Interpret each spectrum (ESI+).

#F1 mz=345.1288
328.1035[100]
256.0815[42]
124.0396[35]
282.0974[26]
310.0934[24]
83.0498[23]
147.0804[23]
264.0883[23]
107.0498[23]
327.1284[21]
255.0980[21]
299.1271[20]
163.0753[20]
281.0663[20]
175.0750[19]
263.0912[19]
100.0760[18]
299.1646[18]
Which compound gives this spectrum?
The ion is C14H21N2O8+. Another ion of the same compound would help confirm this. It comes off at 58 s.
Peak formulas, by exact mass: 328.1035 = C14H18NO8+ (NH3 lost); 310.0934 = C14H16NO7+ (H2O + NH3 lost); 282.0974 = C13H16NO6+ (CH5NO2 lost); 281.0663 = C13H13O7+ (CH8N2O lost); 256.0815 = C11H14NO6+ (C3H7NO2 lost); 255.0980 = C11H15N2O5+ (C3H6O3 lost); 175.0750 = C11H11O2+; 163.0753 = C10H11O2+; 147.0804 = C10H11O+; 124.0396 = C6H6NO2+; 107.0498 = C7H7O+; 100.0760 = C5H10NO+; 83.0498 = C5H7O+

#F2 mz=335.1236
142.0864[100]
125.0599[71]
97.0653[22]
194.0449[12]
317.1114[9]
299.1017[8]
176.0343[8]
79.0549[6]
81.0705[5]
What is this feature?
Ion formula probably C16H19N2O6+. It comes off at 245 s.
Peak formulas, by exact mass: 194.0449 = C9H8NO4+; 176.0343 = C9H6NO3+; 142.0864 = C7H12NO2+; 125.0599 = C7H9O2+; 97.0653 = C6H9O+; 81.0705 = C6H9+; 79.0549 = C6H7+

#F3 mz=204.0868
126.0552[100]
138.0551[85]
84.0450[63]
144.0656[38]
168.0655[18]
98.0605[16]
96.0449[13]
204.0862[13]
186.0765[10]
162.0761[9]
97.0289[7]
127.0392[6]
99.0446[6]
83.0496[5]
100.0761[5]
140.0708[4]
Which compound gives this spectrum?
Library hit: N-acetylglucosamine; C8H15NO6; [M+H-H2O]+; C1(O)C(CO)OC(O)C(N=C(C)O)C1O. The spectrum does not separate it from N-Acetyl-D-Mannosamine (CC(=O)NC(C=O)C(O)C(O)C(O)CO). Class: Organic oxygen compounds > Organooxygen compounds. It comes off at 51 s.
Peak formulas, by exact mass: 204.0862 = C8H14NO5+ (precursor); 186.0765 = C8H12NO4+ (H2O lost); 168.0655 = C8H10NO3+ (2 H2O lost); 162.0761 = C6H12NO4+ (C2H2O lost); 144.0656 = C6H10NO3+ (C2H4O2 lost); 138.0551 = C7H8NO2+ (CH6O3 lost); 127.0392 = C6H7O3+ (C2H7NO2 lost); 126.0552 = C6H8NO2+ (C2H6O3 lost); 99.0446 = C5H7O2+; 98.0605 = C5H8NO+; 97.0289 = C5H5O2+; 96.0449 = C5H6NO+; 84.0450 = C4H6NO+

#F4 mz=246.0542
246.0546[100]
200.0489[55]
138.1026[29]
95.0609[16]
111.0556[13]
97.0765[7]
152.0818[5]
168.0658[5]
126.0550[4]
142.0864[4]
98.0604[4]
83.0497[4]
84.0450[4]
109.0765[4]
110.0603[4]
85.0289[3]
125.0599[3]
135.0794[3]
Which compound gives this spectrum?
Ion formula probably C8H12N3O4S+. It comes off at 72 s.
Peak formulas, by exact mass: 246.0546 = C8H12N3O4S+ (precursor); 200.0489 = C7H10N3O2S+ (CH2O2 lost); 168.0658 = C8H10NO3+ (H2N2OS lost); 152.0818 = C7H10N3O+ (CH2O3S lost); 142.0864 = C7H12NO2+; 138.1026 = C7H12N3+; 126.0550 = C6H8NO2+; 125.0599 = C7H9O2+; 111.0556 = C5H7N2O+; 110.0603 = C6H8NO+; 109.0765 = C6H9N2+; 98.0604 = C5H8NO+; 97.0765 = C5H9N2+; 95.0609 = C5H7N2+; 85.0289 = C4H5O2+; 84.0450 = C4H6NO+; 83.0497 = C5H7O+

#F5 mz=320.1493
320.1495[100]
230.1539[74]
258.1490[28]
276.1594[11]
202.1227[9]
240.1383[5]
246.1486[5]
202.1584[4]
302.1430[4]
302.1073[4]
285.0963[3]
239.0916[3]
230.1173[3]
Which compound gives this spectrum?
Likely formula C17H21NO5 ([M+H]+, ion C17H22NO5+). It comes off at 173 s.
Peak formulas, by exact mass: 320.1495 = C17H22NO5+ (precursor); 276.1594 = C16H22NO3+ (CO2 lost); 258.1490 = C16H20NO2+ (CH2O3 lost); 246.1486 = C15H20NO2+ (C2H2O3 lost); 240.1383 = C16H18NO+ (CH4O4 lost); 239.0916 = C12H15O5+ (C5H7N lost); 230.1539 = C15H20NO+ (C2H2O4 lost); 230.1173 = C14H16NO2+ (C3H6O3 lost); 202.1227 = C13H16NO+

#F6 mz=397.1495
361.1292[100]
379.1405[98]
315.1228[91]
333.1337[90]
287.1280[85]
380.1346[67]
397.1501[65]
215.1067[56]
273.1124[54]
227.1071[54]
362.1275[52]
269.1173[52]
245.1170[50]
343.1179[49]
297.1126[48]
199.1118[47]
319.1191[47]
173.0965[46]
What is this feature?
The ion is C19H25O9+. It comes off at 247 s.
Peak formulas, by exact mass: 397.1501 = C19H25O9+ (precursor); 379.1405 = C19H23O8+ (H2O lost); 361.1292 = C19H21O7+ (2 H2O lost); 343.1179 = C19H19O6+ (3 H2O lost); 333.1337 = C18H21O6+ (CH2O2 + H2O lost); 319.1191 = C17H19O6+ (C2H6O3 lost); 315.1228 = C18H19O5+ (CH6O4 lost); 297.1126 = C18H17O4+; 287.1280 = C17H19O4+; 273.1124 = C16H17O4+; 269.1173 = C17H17O3+; 245.1170 = C15H17O3+; 227.1071 = C15H15O2+; 215.1067 = C14H15O2+; 199.1118 = C14H15O+

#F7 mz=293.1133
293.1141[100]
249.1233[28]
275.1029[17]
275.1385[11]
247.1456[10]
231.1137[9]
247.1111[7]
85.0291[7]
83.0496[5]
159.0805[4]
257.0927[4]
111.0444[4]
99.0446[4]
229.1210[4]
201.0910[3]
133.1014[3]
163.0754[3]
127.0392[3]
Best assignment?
The ion is C14H17N2O5+. It comes off at 71 s.
Peak formulas, by exact mass: 293.1141 = C14H17N2O5+ (precursor); 275.1029 = C14H15N2O4+ (H2O lost); 257.0927 = C14H13N2O3+ (2 H2O lost); 249.1233 = C13H17N2O3+ (CO2 lost); 231.1137 = C13H15N2O2+ (CH2O3 lost); 201.0910 = C13H13O2+ (CH4N2O3 lost); 163.0754 = C10H11O2+; 159.0805 = C11H11O+; 127.0392 = C6H7O3+; 111.0444 = C6H7O2+; 99.0446 = C5H7O2+; 85.0291 = C4H5O2+; 83.0496 = C5H7O+

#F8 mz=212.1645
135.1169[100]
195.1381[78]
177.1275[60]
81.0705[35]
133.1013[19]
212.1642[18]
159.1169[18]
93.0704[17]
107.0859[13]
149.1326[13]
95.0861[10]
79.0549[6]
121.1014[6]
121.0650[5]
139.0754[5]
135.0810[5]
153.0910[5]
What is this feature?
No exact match. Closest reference: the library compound, NCC1(CC(=O)O)CC2CCCC21 ([M+H]+ 184.1332), shifted by +28.0313 (+C2H4). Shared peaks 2, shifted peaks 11. That gives C12H21NO2 ([M+H]+). Treat the relationship as a lead only. It comes off at 227 s.
Peak formulas, by exact mass: 212.1642 = C12H22NO2+ (precursor); 195.1381 = C12H19O2+ (NH3 lost); 177.1275 = C12H17O+ (H2O + NH3 lost); 149.1326 = C11H17+ (CH5NO2 lost); 135.1169 = C10H15+ (C2H7NO2 lost); 107.0859 = C8H11+; 95.0861 = C7H11+; 93.0704 = C7H9+; 81.0705 = C6H9+; 79.0549 = C6H7+

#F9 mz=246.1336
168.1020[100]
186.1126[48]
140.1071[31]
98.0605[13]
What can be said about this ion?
Likely formula C11H19NO5 ([M+H]+, ion C11H20NO5+). It comes off at 209 s.
Peak formulas, by exact mass: 186.1126 = C9H16NO3+ (C2H4O2 lost); 168.1020 = C9H14NO2+ (C2H6O3 lost); 140.1071 = C8H14NO+; 98.0605 = C5H8NO+

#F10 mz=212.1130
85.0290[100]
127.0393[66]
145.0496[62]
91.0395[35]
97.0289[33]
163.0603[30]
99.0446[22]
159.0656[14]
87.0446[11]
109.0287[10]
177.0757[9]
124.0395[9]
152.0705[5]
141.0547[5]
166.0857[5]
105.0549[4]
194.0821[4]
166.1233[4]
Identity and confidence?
Likely formula C7H14O6 ([M+NH4]+, ion C7H18NO6+). Likely class: Organooxygen compounds. It comes off at 46 s.
Peak formulas, by exact mass: 177.0757 = C7H13O5+ (H2O + NH3 lost); 163.0603 = C6H11O5+ (CH7NO lost); 159.0656 = C7H11O4+ (2 H2O + NH3 lost); 145.0496 = C6H9O4+ (CH9NO2 lost); 141.0547 = C7H9O3+ (H9NO3 lost); 127.0393 = C6H7O3+ (CH11NO3 lost); 109.0287 = C6H5O2+; 105.0549 = C4H9O3+; 99.0446 = C5H7O2+; 97.0289 = C5H5O2+; 91.0395 = C3H7O3+; 87.0446 = C4H7O2+; 85.0290 = C4H5O2+
Structure candidates for C7H14O6 [M+NH4]+, most likely first: Methyl beta-galactoside, COC1OC(CO)C(O)C(O)C1O, p=0.50; 1-(5-hydroxy-4-methoxy-1,3-dioxan-2-yl)ethane-1,2-diol, COC1OC(C(O)CO)OCC1O, p=0.11; other, p=0.39

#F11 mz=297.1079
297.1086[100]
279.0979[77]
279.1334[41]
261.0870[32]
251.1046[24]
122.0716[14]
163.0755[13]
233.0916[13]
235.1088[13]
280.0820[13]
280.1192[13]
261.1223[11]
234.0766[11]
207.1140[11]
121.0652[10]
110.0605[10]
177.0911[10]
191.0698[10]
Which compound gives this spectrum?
The ion is C13H17N2O6+. It comes off at 73 s.
Peak formulas, by exact mass: 297.1086 = C13H17N2O6+ (precursor); 280.0820 = C13H14NO6+ (NH3 lost); 279.0979 = C13H15N2O5+ (H2O lost); 261.0870 = C13H13N2O4+ (2 H2O lost); 235.1088 = C12H15N2O3+ (CH2O3 lost); 234.0766 = C12H12NO4+ (CH5NO2 lost); 207.1140 = C11H15N2O2+ (C2H2O4 lost); 191.0698 = C11H11O3+; 177.0911 = C11H13O2+; 163.0755 = C10H11O2+; 121.0652 = C8H9O+; 110.0605 = C6H8NO+

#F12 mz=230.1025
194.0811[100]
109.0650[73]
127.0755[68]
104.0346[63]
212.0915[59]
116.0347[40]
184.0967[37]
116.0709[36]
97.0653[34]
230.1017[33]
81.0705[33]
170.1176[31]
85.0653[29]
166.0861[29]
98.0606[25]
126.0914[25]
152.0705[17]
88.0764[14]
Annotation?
Likely formula C10H15NO5 ([M+H]+, ion C10H16NO5+). It comes off at 55 s.
Peak formulas, by exact mass: 230.1017 = C10H16NO5+ (precursor); 212.0915 = C10H14NO4+ (H2O lost); 194.0811 = C10H12NO3+ (2 H2O lost); 184.0967 = C9H14NO3+ (CH2O2 lost); 166.0861 = C9H12NO2+ (CH2O2 + H2O lost); 152.0705 = C8H10NO2+ (C2H6O3 lost); 127.0755 = C7H11O2+; 126.0914 = C7H12NO+; 116.0709 = C5H10NO2+; 116.0347 = C4H6NO3+; 109.0650 = C7H9O+; 104.0346 = C3H6NO3+; 98.0606 = C5H8NO+; 97.0653 = C6H9O+; 88.0764 = C4H10NO+; 85.0653 = C5H9O+; 81.0705 = C6H9+

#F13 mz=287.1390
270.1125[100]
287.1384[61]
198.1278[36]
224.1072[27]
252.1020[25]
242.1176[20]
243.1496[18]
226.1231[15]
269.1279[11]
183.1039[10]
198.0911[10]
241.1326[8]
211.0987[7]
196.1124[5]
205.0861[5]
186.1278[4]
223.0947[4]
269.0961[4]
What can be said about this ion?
Likely formula C16H18N2O3 ([M+H]+, ion C16H19N2O3+). It comes off at 254 s.
Peak formulas, by exact mass: 287.1384 = C16H19N2O3+ (precursor); 270.1125 = C16H16NO3+ (NH3 lost); 252.1020 = C16H14NO2+ (H2O + NH3 lost); 243.1496 = C15H19N2O+ (CO2 lost); 242.1176 = C15H16NO2+ (CH3NO lost); 226.1231 = C15H16NO+ (CH3NO2 lost); 224.1072 = C15H14NO+ (CH5NO2 lost); 205.0861 = C12H13O3+ (C4H6N2 lost); 198.1278 = C14H16N+ (C2H3NO3 lost); 198.0911 = C13H12NO+ (C3H7NO2 lost); 196.1124 = C14H14N+ (C2H5NO3 lost); 186.1278 = C13H16N+

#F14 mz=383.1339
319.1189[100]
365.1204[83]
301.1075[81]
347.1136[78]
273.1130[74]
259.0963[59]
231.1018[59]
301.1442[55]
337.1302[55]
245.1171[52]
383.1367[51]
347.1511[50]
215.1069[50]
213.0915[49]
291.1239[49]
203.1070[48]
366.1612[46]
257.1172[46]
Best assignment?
Likely formula C18H22O9 ([M+H]+, ion C18H23O9+). It comes off at 239 s.
Peak formulas, by exact mass: 383.1367 = C18H23O9+ (precursor); 347.1136 = C18H19O7+ (2 H2O lost); 319.1189 = C17H19O6+ (CH2O2 + H2O lost); 301.1075 = C17H17O5+ (CH6O4 lost); 291.1239 = C16H19O5+ (C2H4O4 lost); 273.1130 = C16H17O4+; 259.0963 = C15H15O4+; 257.1172 = C16H17O3+; 245.1171 = C15H17O3+; 231.1018 = C14H15O3+; 215.1069 = C14H15O2+; 213.0915 = C14H13O2+; 203.1070 = C13H15O2+

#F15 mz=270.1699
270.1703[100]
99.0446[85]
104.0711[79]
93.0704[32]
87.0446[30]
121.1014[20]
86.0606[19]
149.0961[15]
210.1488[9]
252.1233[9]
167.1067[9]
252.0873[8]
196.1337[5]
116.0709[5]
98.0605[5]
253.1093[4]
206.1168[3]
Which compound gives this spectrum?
The ion is C14H24NO4+. It comes off at 194 s.
Peak formulas, by exact mass: 270.1703 = C14H24NO4+ (precursor); 210.1488 = C12H20NO2+ (C2H4O2 lost); 196.1337 = C11H18NO2+ (C3H6O2 lost); 167.1067 = C10H15O2+; 149.0961 = C10H13O+; 116.0709 = C5H10NO2+; 104.0711 = C4H10NO2+; 99.0446 = C5H7O2+; 98.0605 = C5H8NO+; 93.0704 = C7H9+; 87.0446 = C4H7O2+; 86.0606 = C4H8NO+

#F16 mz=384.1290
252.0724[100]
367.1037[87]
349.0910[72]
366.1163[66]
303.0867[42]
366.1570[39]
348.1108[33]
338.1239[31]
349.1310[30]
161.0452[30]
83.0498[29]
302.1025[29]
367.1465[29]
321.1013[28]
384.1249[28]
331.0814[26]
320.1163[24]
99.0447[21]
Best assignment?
The ion is C17H22NO9+. It comes off at 115 s.
Peak formulas, by exact mass: 367.1037 = C17H19O9+ (NH3 lost); 338.1239 = C16H20NO7+ (CH2O2 lost); 331.0814 = C17H15O7+ (2 H2O + NH3 lost); 303.0867 = C16H15O6+ (CH7NO3 lost); 302.1025 = C16H16NO5+ (CH6O4 lost); 252.0724 = C8H14NO8+; 161.0452 = C6H9O5+; 99.0447 = C5H7O2+; 83.0498 = C5H7O+

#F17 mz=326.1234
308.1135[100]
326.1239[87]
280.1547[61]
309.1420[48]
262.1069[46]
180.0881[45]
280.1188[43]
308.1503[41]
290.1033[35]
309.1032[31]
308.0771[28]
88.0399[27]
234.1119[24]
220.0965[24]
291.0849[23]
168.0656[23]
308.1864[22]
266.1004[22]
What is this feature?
The ion is C15H20NO7+. It comes off at 164 s.
Peak formulas, by exact mass: 326.1239 = C15H20NO7+ (precursor); 308.1135 = C15H18NO6+ (H2O lost); 290.1033 = C15H16NO5+ (2 H2O lost); 280.1188 = C14H18NO5+ (CH2O2 lost); 220.0965 = C12H14NO3+; 168.0656 = C8H10NO3+; 88.0399 = C3H6NO2+

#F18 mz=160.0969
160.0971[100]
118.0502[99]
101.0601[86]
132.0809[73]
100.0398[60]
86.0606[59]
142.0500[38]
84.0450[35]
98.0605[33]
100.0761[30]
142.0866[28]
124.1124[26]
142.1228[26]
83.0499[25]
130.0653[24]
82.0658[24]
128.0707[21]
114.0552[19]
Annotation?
The ion is C7H14NO3+. It comes off at 37 s.
Peak formulas, by exact mass: 160.0971 = C7H14NO3+ (precursor); 142.0866 = C7H12NO2+ (H2O lost); 128.0707 = C6H10NO2+ (CH4O lost); 118.0502 = C4H8NO3+ (C3H6 lost); 114.0552 = C5H8NO2+ (C2H6O lost); 101.0601 = C5H9O2+ (C2H5NO lost); 100.0761 = C5H10NO+ (C2H4O2 lost); 100.0398 = C4H6NO2+ (C3H8O lost); 98.0605 = C5H8NO+ (C2H6O2 lost); 86.0606 = C4H8NO+ (C3H6O2 lost); 84.0450 = C4H6NO+ (C3H8O2 lost); 83.0499 = C5H7O+ (C2H7NO2 lost); 82.0658 = C5H8N+ (C2H6O3 lost)

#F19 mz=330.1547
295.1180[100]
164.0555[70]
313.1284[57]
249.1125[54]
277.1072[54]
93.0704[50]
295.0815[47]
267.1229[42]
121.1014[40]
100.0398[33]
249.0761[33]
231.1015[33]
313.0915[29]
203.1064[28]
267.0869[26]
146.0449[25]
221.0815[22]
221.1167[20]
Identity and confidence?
The ion is C15H24NO7+. It comes off at 208 s.
Peak formulas, by exact mass: 313.1284 = C15H21O7+ (NH3 lost); 295.1180 = C15H19O6+ (H2O + NH3 lost); 277.1072 = C15H17O5+ (2 H2O + NH3 lost); 267.1229 = C14H19O5+ (CH5NO2 lost); 267.0869 = C13H15O6+ (C2H9NO lost); 249.1125 = C14H17O4+ (CH7NO3 lost); 249.0761 = C13H13O5+ (C2H11NO2 lost); 231.1015 = C14H15O3+ (CH9NO4 lost); 221.1167 = C13H17O3+; 221.0815 = C12H13O4+; 203.1064 = C13H15O2+; 164.0555 = C5H10NO5+; 93.0704 = C7H9+

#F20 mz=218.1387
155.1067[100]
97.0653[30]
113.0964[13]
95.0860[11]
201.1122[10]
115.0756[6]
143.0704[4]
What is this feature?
The ion is C10H20NO4+. It comes off at 256 s.
Peak formulas, by exact mass: 201.1122 = C10H17O4+ (NH3 lost); 155.1067 = C9H15O2+ (CH5NO2 lost); 143.0704 = C7H11O3+ (C3H9NO lost); 115.0756 = C6H11O2+; 113.0964 = C7H13O+; 97.0653 = C6H9O+; 95.0860 = C7H11+

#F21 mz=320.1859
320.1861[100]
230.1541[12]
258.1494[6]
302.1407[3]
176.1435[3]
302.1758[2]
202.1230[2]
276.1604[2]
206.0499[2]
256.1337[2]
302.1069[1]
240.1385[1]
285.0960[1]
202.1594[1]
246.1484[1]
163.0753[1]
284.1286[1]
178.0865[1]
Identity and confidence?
Ion formula probably C18H26NO4+. It comes off at 40 s.
Peak formulas, by exact mass: 320.1861 = C18H26NO4+ (precursor); 302.1758 = C18H24NO3+ (H2O lost); 276.1604 = C16H22NO3+ (C2H4O lost); 258.1494 = C16H20NO2+ (C2H6O2 lost); 256.1337 = C16H18NO2+ (C2H8O2 lost); 246.1484 = C15H20NO2+ (C3H6O2 lost); 240.1385 = C16H18NO+ (C2H8O3 lost); 230.1541 = C15H20NO+ (C3H6O3 lost); 202.1594 = C14H20N+; 202.1230 = C13H16NO+; 178.0865 = C10H12NO2+; 176.1435 = C12H18N+; 163.0753 = C10H11O2+

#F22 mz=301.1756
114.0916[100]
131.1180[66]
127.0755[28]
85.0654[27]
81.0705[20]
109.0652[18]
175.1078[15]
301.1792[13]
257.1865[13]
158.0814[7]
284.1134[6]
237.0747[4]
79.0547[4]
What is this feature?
Ion formula probably C14H25N2O5+. It comes off at 131 s.
Peak formulas, by exact mass: 301.1792 = C14H25N2O5+ (precursor); 257.1865 = C13H25N2O3+ (CO2 lost); 175.1078 = C7H15N2O3+; 158.0814 = C7H12NO3+; 131.1180 = C6H15N2O+; 127.0755 = C7H11O2+; 114.0916 = C6H12NO+; 109.0652 = C7H9O+; 85.0654 = C5H9O+; 81.0705 = C6H9+; 79.0547 = C6H7+

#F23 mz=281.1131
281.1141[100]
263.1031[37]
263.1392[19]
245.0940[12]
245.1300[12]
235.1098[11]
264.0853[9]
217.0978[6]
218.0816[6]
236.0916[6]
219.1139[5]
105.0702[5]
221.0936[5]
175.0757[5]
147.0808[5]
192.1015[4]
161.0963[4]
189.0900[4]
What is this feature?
The ion is C13H17N2O5+. It comes off at 70 s.
Peak formulas, by exact mass: 281.1141 = C13H17N2O5+ (precursor); 263.1031 = C13H15N2O4+ (H2O lost); 236.0916 = C12H14NO4+ (CH3NO lost); 219.1139 = C12H15N2O2+ (CH2O3 lost); 218.0816 = C12H12NO3+ (CH5NO2 lost); 217.0978 = C12H13N2O2+ (CH2O2 + H2O lost); 192.1015 = C11H14NO2+ (C2H3NO3 lost); 175.0757 = C11H11O2+; 147.0808 = C10H11O+; 105.0702 = C8H9+

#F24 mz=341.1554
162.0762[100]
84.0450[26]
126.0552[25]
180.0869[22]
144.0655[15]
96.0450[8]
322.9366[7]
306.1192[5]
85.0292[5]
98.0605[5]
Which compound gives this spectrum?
Likely formula C12H24N2O9 ([M+H]+, ion C12H25N2O9+). It comes off at 32 s.
Peak formulas, by exact mass: 306.1192 = C12H20NO8+ (H2O + NH3 lost); 180.0869 = C6H14NO5+; 162.0762 = C6H12NO4+; 144.0655 = C6H10NO3+; 126.0552 = C6H8NO2+; 98.0605 = C5H8NO+; 96.0450 = C5H6NO+; 85.0292 = C4H5O2+; 84.0450 = C4H6NO+

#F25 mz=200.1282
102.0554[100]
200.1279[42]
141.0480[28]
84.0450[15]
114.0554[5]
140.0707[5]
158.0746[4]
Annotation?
The ion is C10H18NO3+. It comes off at 66 s.
Peak formulas, by exact mass: 200.1279 = C10H18NO3+ (precursor); 140.0707 = C7H10NO2+ (C3H8O lost); 114.0554 = C5H8NO2+ (C5H10O lost); 102.0554 = C4H8NO2+ (C6H10O lost); 84.0450 = C4H6NO+

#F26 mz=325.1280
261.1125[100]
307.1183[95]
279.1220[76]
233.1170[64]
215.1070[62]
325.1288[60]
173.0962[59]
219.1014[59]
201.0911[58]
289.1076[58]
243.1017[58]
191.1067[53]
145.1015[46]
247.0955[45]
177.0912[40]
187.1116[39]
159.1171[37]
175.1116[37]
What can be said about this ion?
The ion is C16H21O7+. It comes off at 271 s.
Peak formulas, by exact mass: 325.1288 = C16H21O7+ (precursor); 307.1183 = C16H19O6+ (H2O lost); 289.1076 = C16H17O5+ (2 H2O lost); 261.1125 = C15H17O4+ (CH2O2 + H2O lost); 243.1017 = C15H15O3+ (CH6O4 lost); 233.1170 = C14H17O3+ (C2H4O4 lost); 219.1014 = C13H15O3+; 215.1070 = C14H15O2+; 201.0911 = C13H13O2+; 191.1067 = C12H15O2+; 187.1116 = C13H15O+; 177.0912 = C11H13O2+; 175.1116 = C12H15O+

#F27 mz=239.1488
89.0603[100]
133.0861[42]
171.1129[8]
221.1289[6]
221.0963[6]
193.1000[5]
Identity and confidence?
Likely formula C10H22O6 ([M+H]+, ion C10H23O6+). Likely class: Organooxygen compounds. It comes off at 146 s.
Peak formulas, by exact mass: 89.0603 = C4H9O2+
Structure candidates for C10H22O6 [M+H]+, most likely first: pentaethylene glycol, OCCOCCOCCOCCOCCO, p=0.30; other, p=0.70

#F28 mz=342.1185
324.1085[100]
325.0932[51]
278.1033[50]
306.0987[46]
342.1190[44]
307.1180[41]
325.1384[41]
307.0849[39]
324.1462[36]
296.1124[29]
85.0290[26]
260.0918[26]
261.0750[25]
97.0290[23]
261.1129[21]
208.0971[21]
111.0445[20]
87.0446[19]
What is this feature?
Likely formula C15H19NO8 ([M+H]+, ion C15H20NO8+). It comes off at 128 s.
Peak formulas, by exact mass: 342.1190 = C15H20NO8+ (precursor); 325.0932 = C15H17O8+ (NH3 lost); 324.1085 = C15H18NO7+ (H2O lost); 306.0987 = C15H16NO6+ (2 H2O lost); 278.1033 = C14H16NO5+ (CH2O2 + H2O lost); 260.0918 = C14H14NO4+ (CH6O4 lost); 208.0971 = C11H14NO3+; 111.0445 = C6H7O2+; 97.0290 = C5H5O2+; 87.0446 = C4H7O2+; 85.0290 = C4H5O2+

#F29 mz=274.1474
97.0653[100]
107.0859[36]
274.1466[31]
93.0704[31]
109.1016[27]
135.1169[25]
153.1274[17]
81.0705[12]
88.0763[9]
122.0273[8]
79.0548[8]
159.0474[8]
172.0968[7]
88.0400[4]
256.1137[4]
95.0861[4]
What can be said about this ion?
The ion is C13H24NO3S+. It comes off at 55 s.
Peak formulas, by exact mass: 274.1466 = C13H24NO3S+ (precursor); 172.0968 = C8H14NO3+; 159.0474 = C7H11O2S+; 153.1274 = C10H17O+; 135.1169 = C10H15+; 122.0273 = C3H8NO2S+; 109.1016 = C8H13+; 107.0859 = C8H11+; 97.0653 = C6H9O+; 95.0861 = C7H11+; 93.0704 = C7H9+; 88.0763 = C4H10NO+; 88.0400 = C3H6NO2+; 81.0705 = C6H9+; 79.0548 = C6H7+

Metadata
Source given for the study: environmental samples
MS platform: Q Exactive
Preparation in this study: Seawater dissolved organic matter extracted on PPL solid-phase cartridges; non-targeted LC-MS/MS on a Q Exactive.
Sample: extract: PPL solid-phase extraction; setting: California Current Ecosystem, summer 2019; material: seawater dissolved organic matter, PPL extract
Project: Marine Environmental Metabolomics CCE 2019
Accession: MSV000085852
